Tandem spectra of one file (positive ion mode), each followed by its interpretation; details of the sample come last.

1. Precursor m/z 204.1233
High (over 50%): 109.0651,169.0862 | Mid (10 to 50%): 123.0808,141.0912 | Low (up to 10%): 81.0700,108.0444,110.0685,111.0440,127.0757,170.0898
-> Likely formula C9H14O4 ([M+NH4]+, ion C9H18NO4+). Estimated probability 0.97. Retention 2.3 min.
Candidates for C9H14O4 [M+NH4]+, with the chance of each: 3-(2,2-dimethyl-5-oxooxolan-3-yl)propanoic acid, CC1(C)OC(=O)CC1CCC(=O)O (0.06); 3-hydroxy-5,5-dimethyl-3-(2-oxopropyl)oxolan-2-one, CC(=O)CC1(O)CC(C)(C)OC1=O (0.04); none of these (0.90)
Fragment ions: 81.0700 C6H9+; 109.0651 C7H9O+; 111.0440 C6H7O2+; 123.0808 C8H11O+; 127.0757 C7H11O2+; 141.0912 C8H13O2+; 169.0862 C9H13O3+

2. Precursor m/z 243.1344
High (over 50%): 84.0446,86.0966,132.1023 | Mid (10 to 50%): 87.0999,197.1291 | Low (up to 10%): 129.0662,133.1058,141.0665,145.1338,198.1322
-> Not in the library, but it fragments like Pyroglutamylvaline (CC(C)C(NC(=O)C1CCC(=O)N1)C(=O)O) offset by +14.0157 = +CH2. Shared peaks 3, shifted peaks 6. Formula C11H18N2O4, [M+H]+. Probably one more CH2 (methylated form or homolog); the site is not known. The formula is firmer than the structure. Retention 2.3 min.
Fragment ions: 84.0446 C4H6NO+; 86.0966 C5H12N+; 129.0662 C5H9N2O2+; 132.1023 C6H14NO2+; 197.1291 C10H17N2O2+

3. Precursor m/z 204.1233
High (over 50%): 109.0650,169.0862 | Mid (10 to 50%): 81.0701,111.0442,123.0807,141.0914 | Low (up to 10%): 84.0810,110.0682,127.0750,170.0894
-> Composition C9H18NO4+; not identified further. Estimated probability 1.00. Retention 2.2 min.
Fragment ions: 81.0701 C6H9+; 109.0650 C7H9O+; 111.0442 C6H7O2+; 123.0807 C8H11O+; 127.0750 C7H11O2+; 141.0914 C8H13O2+; 169.0862 C9H13O3+

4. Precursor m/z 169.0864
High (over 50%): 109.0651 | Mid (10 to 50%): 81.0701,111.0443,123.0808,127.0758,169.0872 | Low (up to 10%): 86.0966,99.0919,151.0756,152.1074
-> Composition C9H13O3+; not identified further. Estimated probability 1.00. Retention 2.1 min.
Fragment ions: 81.0701 C6H9+; 109.0651 C7H9O+; 111.0443 C6H7O2+; 123.0808 C8H11O+; 127.0758 C7H11O2+; 151.0756 C9H11O2+; 169.0872 precursor

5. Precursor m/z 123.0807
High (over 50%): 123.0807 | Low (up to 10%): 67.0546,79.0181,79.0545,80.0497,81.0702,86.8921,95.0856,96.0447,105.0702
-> Composition C8H11O+; not identified further. May be an in-source fragment. Estimated probability 1.00. Retention 2.2 min.
Fragment ions: 67.0546 C5H7+; 79.0181 C5H3O+; 79.0545 C6H7+; 81.0702 C6H9+; 95.0856 C7H11+; 105.0702 C8H9+; 123.0807 precursor

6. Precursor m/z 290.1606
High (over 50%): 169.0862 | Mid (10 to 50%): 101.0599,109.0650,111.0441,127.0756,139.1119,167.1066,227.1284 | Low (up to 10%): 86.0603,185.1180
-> Likely formula C13H20O6 ([M+NH4]+, ion C13H24NO6+). Estimated probability 0.91. Retention 2.2 min.
Candidates for C13H20O6 [M+NH4]+, with the chance of each: 6,8-dioxotridecanedioic acid, O=C(O)CCCCC(=O)CC(=O)CCCCC(=O)O (0.05); CCC1CC(=O)OC(C)CC(=O)OC(C)CC(=O)O1 (0.03); CC(C)(CC(=O)CC(=O)CC(C)(C)C(=O)O)C(=O)O (in silico) (0.03); none of these (0.89)
Fragment ions: 101.0599 C5H9O2+; 109.0650 C7H9O+; 111.0441 C6H7O2+; 127.0756 C7H11O2+; 139.1119 C9H15O+; 167.1066 C10H15O2+; 169.0862 C9H13O3+; 185.1180 C10H17O3+; 227.1284 C12H19O4+

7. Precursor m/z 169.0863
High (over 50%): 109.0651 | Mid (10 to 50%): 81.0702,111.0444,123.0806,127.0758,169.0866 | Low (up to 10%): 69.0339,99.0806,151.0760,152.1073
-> Composition C9H13O3+; not identified further. Estimated probability 1.00. Retention 2.2 min.
Fragment ions: 69.0339 C4H5O+; 81.0702 C6H9+; 99.0806 C6H11O+; 109.0651 C7H9O+; 111.0444 C6H7O2+; 123.0806 C8H11O+; 127.0758 C7H11O2+; 151.0760 C9H11O2+; 169.0866 precursor

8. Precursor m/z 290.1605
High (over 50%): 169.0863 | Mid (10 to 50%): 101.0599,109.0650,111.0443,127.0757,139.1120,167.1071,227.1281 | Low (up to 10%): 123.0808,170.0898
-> Composition C13H24NO6+; not identified further. Estimated probability 0.99. Retention 2.3 min.
Fragment ions: 101.0599 C5H9O2+; 109.0650 C7H9O+; 111.0443 C6H7O2+; 123.0808 C8H11O+; 127.0757 C7H11O2+; 139.1120 C9H15O+; 167.1071 C10H15O2+; 169.0863 C9H13O3+; 227.1281 C12H19O4+

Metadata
Sample origin: Homo sapiens
Mass spectrometer: Q Exactive
Preparation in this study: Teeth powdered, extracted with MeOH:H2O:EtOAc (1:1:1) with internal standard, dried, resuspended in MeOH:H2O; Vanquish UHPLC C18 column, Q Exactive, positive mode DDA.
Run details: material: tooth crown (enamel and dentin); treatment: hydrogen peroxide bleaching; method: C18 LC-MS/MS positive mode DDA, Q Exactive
Project: phase 3 300 human teeth samples
Keywords: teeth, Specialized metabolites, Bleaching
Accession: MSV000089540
